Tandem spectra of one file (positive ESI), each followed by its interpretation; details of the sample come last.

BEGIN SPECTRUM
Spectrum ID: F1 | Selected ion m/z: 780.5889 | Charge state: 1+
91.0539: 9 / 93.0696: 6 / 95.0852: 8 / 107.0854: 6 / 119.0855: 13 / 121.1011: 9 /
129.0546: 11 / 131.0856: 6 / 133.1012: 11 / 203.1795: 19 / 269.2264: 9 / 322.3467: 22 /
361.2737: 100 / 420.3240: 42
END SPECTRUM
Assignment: Composition C45H83NO7P+; not identified further. Eluted at 23.0 min.
Peak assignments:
  91.0539 C7H7+
  93.0696 C7H9+
  95.0852 C7H11+
  107.0854 C8H11+
  119.0855 C9H11+
  121.1011 C9H13+
  129.0546 C6H9O3+
  131.0856 C10H11+
  133.1012 C10H13+
  203.1795 C15H23+
  269.2264 C20H29+
  322.3467 C22H44N+
  361.2737 C23H37O3+
  420.3240 C22H47NO4P+

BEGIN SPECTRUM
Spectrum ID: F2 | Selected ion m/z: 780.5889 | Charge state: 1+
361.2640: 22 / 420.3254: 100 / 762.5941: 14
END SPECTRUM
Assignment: Composition C45H83NO7P+; not identified further. Eluted at 23.0 min.
Peak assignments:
  420.3254 C29H42NO+

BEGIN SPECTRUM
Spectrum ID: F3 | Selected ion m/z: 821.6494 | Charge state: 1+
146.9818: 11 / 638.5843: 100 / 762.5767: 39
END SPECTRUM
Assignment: Ion C46H91N2NaO6P+, likely [M+Na]+ of C46H91N2O6P; structure open. Eluted at 22.8 min.
Peak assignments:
  146.9818 C2H5NaO4P+
  762.5767 C43H82NNaO6P+ (loss of C3H9N)

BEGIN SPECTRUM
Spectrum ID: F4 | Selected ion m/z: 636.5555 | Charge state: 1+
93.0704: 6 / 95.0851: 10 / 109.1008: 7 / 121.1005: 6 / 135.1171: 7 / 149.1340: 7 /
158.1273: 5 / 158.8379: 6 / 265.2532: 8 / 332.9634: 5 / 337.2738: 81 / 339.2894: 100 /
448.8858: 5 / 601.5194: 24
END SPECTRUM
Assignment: Lipid: DG 18:1_18:2 (C39H70O5, [M+NH4]+). Eluted at 22.5 min.
Peak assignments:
  93.0704 C7H9+
  95.0851 C7H11+
  109.1008 C8H13+
  121.1005 C9H13+
  135.1171 C10H15+
  265.2532 C18H33O+
  337.2738 C21H37O3+
  339.2894 C21H39O3+
  601.5194 C39H69O4+ (loss of H2O + NH3)

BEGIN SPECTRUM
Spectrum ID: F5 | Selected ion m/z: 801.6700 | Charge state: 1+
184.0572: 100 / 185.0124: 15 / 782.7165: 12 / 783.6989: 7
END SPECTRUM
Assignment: No annotation. Eluted at 22.9 min.

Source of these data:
Instrument: LTQ Velos ETD
Preparation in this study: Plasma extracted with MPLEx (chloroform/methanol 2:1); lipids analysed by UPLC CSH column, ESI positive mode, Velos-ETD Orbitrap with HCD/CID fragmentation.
Method: LC-MS/MS lipidomics, positive mode
Run type: pooled QC
Study: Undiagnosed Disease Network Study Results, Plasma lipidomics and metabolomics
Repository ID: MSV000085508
